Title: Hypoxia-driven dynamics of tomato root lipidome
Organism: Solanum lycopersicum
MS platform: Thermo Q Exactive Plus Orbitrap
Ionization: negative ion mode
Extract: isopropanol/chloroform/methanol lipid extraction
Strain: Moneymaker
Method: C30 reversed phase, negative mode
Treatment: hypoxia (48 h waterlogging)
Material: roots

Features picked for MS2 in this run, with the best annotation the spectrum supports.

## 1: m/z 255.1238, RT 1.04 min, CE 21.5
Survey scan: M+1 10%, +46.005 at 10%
  101.059 (int. 35)
  109.028 (int. 28)
  153.054 (int. 26)
  167.143 (int. 7)
  170.057 (int. 18) "C8H10O4-•"
  171.102 (int. 7) "C9H15O3-"
  181.086 (int. 7) "C10H13O3-"
  181.123 (int. 18) "C11H17O2-"
  183.138 (int. 15)
  193.123 (int. 6) "C12H17O2-"
  211.133 (int. 69) "C12H19O3-"
  211.170 (int. 13)
  225.113 (int. 14) "C12H17O4-"
  255.124 (int. 100) "precursor"
Result: Ion formula C13H19O5-; adduct and structure open.

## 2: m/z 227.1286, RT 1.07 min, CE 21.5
  72.992 (int. 5)
  101.059 (int. 4)
  112.984 (int. 5)
  115.919 (int. 2)
  139.111 (int. 3)
  158.976 (int. 2)
  165.127 (int. 7)
  181.086 (int. 43) "C10H13O3-"
  183.103 (int. 5) "C10H15O3-"
  183.138 (int. 43) "C11H19O2-"
  184.142 (int. 1)
  199.133 (int. 11) "C11H19O3-"
  209.117 (int. 6)
  227.128 (int. 100) "precursor"
Result: Likely formula C12H20O4 ([M-H]-, ion C12H19O4-).

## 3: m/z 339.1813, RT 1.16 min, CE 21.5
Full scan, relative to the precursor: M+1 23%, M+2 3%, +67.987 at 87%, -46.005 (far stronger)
  71.012 (int. 4)
  221.154 (int. 30) "C14H21O2-"
  236.105 (int. 53) "C13H16O4-•"
  293.176 (int. 100) "C17H25O4-"
Result: Ion formula C18H27O6-; adduct and structure open.

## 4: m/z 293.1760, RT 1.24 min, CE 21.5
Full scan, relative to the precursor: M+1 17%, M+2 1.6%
  71.012 (int. 7)
  220.146 (int. 9)
  221.154 (int. 63) "C14H21O2-"
  236.105 (int. 100) "C13H16O4-•"
  293.176 (int. 43) "precursor"
Result: Ion formula C17H25O4-; adduct and structure open.

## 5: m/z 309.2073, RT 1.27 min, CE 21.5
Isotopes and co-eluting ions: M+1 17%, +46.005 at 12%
  99.007 (int. 6)
  119.085 (int. 3)
  137.096 (int. 27)
  153.091 (int. 3) "C9H13O2-"
  155.107 (int. 24)
  171.102 (int. 61) "C9H15O3-"
  193.123 (int. 14) "C12H17O2-"
  209.118 (int. 7) "C12H17O3-"
  209.154 (int. 4) "C13H21O2-"
  247.208 (int. 4)
  265.217 (int. 5) "C17H29O2-"
  273.186 (int. 3) "C18H25O2-"
  291.197 (int. 76) "C18H27O3-"
  309.208 (int. 100) "precursor"
Result: Ion formula C18H29O4-; adduct and structure open. Class: Fatty Acyls.

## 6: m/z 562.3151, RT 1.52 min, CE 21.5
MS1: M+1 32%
  277.217 (int. 73) "C18H29O2-"
  502.294 (int. 100) "C25H45NO7P-"
Result: Level 3: LPC 18:3 | C26H48NO7P | [M+HCOO]-.

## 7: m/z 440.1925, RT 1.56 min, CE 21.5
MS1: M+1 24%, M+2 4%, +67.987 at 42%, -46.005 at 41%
  294.172 (int. 4)
  334.166 (int. 100) "C18H24NO5-"
  394.187 (int. 25) "C20H28NO7-"
Result: Ion formula C21H30NO9-; adduct and structure open.

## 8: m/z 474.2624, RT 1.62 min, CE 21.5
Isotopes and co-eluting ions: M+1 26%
  196.037 (int. 3)
  214.048 (int. 4) "C5H13NO6P-"
  277.217 (int. 100) "C18H29O2-"
  474.262 (int. 37) "precursor"
Result: Lipid: LPE 18:3 (C23H42NO7P, [M-H]-).

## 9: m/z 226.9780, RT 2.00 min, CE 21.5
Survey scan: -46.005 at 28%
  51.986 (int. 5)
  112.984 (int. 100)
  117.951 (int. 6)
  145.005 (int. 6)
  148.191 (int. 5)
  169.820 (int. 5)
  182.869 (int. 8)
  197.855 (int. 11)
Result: Not annotated.

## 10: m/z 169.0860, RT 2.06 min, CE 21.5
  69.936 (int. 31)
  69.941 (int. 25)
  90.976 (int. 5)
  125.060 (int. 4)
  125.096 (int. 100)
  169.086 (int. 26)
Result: Not annotated.

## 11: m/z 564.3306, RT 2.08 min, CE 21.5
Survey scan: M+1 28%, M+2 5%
  56.036 (int. 6)
  279.233 (int. 57) "C18H31O2-"
  504.310 (int. 100) "C25H47NO7P-"
Result: [M+HCOO]- of LPC 18:2, C26H50NO7P (rule-based lipid annotation).

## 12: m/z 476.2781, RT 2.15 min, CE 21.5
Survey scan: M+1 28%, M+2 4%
  196.037 (int. 5) "C5H11NO5P-"
  279.233 (int. 100) "C18H31O2-"
  476.278 (int. 46) "precursor"
Result: Likely formula C23H44NO7P ([M-H]-, ion C23H43NO7P-). Class: Glycerophospholipids.

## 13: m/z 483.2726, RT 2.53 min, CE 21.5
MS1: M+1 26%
  91.098 (int. 2)
  152.995 (int. 7) "C3H6O5P-"
  199.057 (int. 2)
  227.032 (int. 4) "C6H12O7P-"
  255.232 (int. 29) "C16H31O2-"
  483.273 (int. 100) "precursor"
Result: [M-H]- of LPG 16:0, C22H45O9P (rule-based lipid annotation).

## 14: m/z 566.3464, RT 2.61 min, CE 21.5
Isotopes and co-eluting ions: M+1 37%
  164.794 (int. 3)
  281.249 (int. 55) "C18H33O2-"
  288.190 (int. 3)
  506.325 (int. 100) "C25H49NO7P-"
Result: [M+HCOO]- of LPC 18:1, C26H52NO7P (rule-based lipid annotation).

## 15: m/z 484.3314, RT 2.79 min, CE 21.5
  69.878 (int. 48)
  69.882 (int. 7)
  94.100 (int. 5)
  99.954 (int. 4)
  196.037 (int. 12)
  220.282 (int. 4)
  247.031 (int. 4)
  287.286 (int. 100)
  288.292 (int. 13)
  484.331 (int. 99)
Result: No annotation.

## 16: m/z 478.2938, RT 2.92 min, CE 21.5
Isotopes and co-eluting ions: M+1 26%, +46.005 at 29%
  65.018 (int. 4)
  71.926 (int. 4)
  196.037 (int. 9)
  211.152 (int. 4)
  223.010 (int. 4)
  272.264 (int. 4)
  281.249 (int. 100) "C18H33O2-"
  397.917 (int. 4)
  478.294 (int. 64) "precursor"
Result: [M-H]- of LPE 18:1, C23H46NO7P (rule-based lipid annotation).

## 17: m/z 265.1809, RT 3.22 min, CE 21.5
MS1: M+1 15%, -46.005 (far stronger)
  219.175 (int. 100) "C15H23O-"
Result: Ion formula C16H25O3-; adduct and structure open.

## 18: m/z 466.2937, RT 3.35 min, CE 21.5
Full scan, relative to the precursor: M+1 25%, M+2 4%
  196.037 (int. 7)
  269.249 (int. 95) "C17H33O2-"
  466.294 (int. 100) "precursor"
Result: [M-H]- of LPE 17:0, C22H46NO7P (rule-based lipid annotation).

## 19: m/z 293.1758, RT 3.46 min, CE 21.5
  95.988 (int. 6)
  134.894 (int. 11)
  200.858 (int. 69)
  221.154 (int. 58) "C14H21O2-"
  236.105 (int. 100) "C13H16O4-•"
  293.177 (int. 53) "precursor"
Result: Ion formula C17H25O4-; adduct and structure open.

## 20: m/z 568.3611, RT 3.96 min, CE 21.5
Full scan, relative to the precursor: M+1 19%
  68.978 (int. 4)
  79.954 (int. 5)
  141.960 (int. 4)
  237.897 (int. 4)
  283.265 (int. 23) "C18H35O2-"
  479.487 (int. 5)
  487.463 (int. 5)
  508.341 (int. 100) "C25H51NO7P-"
Result: LPC 18:0, C26H54NO7P, [M+HCOO]-; lysophosphatidylcholine by its class-specific fragments.

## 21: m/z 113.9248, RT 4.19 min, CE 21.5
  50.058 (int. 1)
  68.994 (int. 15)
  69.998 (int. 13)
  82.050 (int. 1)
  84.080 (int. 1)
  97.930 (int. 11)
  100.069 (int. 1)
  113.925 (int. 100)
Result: Not annotated.

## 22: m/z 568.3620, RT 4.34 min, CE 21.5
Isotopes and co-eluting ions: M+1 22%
  283.264 (int. 27) "C18H35O2-"
  508.340 (int. 100) "C25H51NO7P-"
Result: Lipid: LPC 18:0 (C26H54NO7P, [M+HCOO]-). The spectrum gives chain length, not branching or attachment site.

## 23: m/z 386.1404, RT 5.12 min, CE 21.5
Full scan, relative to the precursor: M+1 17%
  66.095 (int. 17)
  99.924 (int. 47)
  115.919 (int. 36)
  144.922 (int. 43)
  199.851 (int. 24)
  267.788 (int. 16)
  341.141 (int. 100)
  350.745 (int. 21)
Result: No annotation.

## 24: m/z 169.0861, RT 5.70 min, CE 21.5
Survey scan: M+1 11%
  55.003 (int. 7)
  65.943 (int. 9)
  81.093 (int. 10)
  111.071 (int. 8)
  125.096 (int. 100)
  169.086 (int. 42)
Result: No confident match or formula.

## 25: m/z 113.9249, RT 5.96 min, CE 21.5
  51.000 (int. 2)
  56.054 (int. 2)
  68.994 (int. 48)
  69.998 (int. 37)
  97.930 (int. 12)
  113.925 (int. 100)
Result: Unknown.

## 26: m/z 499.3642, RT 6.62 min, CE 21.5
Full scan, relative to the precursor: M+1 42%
  50.064 (int. 7)
  54.911 (int. 5)
  79.907 (int. 6)
  125.096 (int. 64)
  151.180 (int. 6)
  187.097 (int. 31) "C9H15O4-"
  219.134 (int. 7)
  243.123 (int. 64) "C12H19O5-"
  255.233 (int. 83) "C16H31O2-"
  261.134 (int. 54) "C12H21O6-"
  273.758 (int. 6)
  499.364 (int. 100) "precursor"
Result: Ion formula C28H51O7-; adduct and structure open. Class: Glycerolipids.

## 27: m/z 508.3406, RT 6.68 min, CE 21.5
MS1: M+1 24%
  196.037 (int. 6)
  311.259 (int. 3)
  311.296 (int. 79) "C20H39O2-"
  508.340 (int. 100) "precursor"
Result: Fragments are those of a lysophosphatidylethanolamine. Mass fits LPE 20:0, C25H52NO7P, as [M-H]-. The spectrum gives chain length, not branching or attachment site.

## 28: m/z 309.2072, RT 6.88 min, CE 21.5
  62.011 (int. 14)
  85.998 (int. 16)
  155.107 (int. 23) "C9H15O2-"
  171.102 (int. 16) "C9H15O3-"
  193.122 (int. 19)
  291.196 (int. 66) "C18H27O3-"
  309.207 (int. 100) "precursor"
Result: Likely formula C18H30O4 ([M-H]-, ion C18H29O4-).

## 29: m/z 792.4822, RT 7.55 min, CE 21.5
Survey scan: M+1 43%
  168.042 (int. 4)
  247.170 (int. 48) "C16H23O2-"
  277.217 (int. 100) "C18H29O2-"
  472.249 (int. 9)
  732.462 (int. 88) "C41H67NO8P-"
Result: PC 16:4_18:3, C42H70NO8P, [M+HCOO]-; phosphatidylcholine by its class-specific fragments.

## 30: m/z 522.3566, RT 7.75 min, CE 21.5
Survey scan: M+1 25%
  58.041 (int. 6)
  196.038 (int. 8) "C5H11NO5P-"
  325.311 (int. 80) "C21H41O2-"
  522.357 (int. 100) "precursor"
Result: [M-H]- of LPE 21:0, C26H54NO7P (rule-based lipid annotation). The spectrum gives chain length, not branching or attachment site.

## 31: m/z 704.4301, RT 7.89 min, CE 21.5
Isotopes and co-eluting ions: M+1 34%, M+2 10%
  219.153 (int. 5)
  219.172 (int. 4)
  247.170 (int. 41) "C16H23O2-"
  277.217 (int. 100) "C18H29O2-"
  444.217 (int. 9)
  704.432 (int. 25) "precursor"
Result: [M-H]- of PE 34:7, C39H64NO8P.

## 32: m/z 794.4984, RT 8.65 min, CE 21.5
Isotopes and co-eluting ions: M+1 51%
  203.180 (int. 4) "C15H23-"
  247.170 (int. 52) "C16H23O2-"
  277.218 (int. 4) "C18H29O2-"
  279.233 (int. 97) "C18H31O2-"
  472.248 (int. 8) "C23H39NO7P-"
  504.309 (int. 4) "C25H47NO7P-"
  734.477 (int. 100) "C41H69NO8P-"
Result: phosphatidylcholine; PC 16:4_18:2; C42H72NO8P; [M+HCOO]-.

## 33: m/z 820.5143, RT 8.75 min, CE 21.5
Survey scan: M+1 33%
  110.902 (int. 6)
  129.915 (int. 7)
  247.215 (int. 7)
  275.201 (int. 56) "C18H27O2-"
  277.217 (int. 78) "C18H29O2-"
  305.233 (int. 7) "C16H33O5-"
  600.720 (int. 8)
  760.491 (int. 100) "C43H71NO8P-"
Result: [M+HCOO]- of PC 18:3_18:4, C44H74NO8P (rule-based lipid annotation).
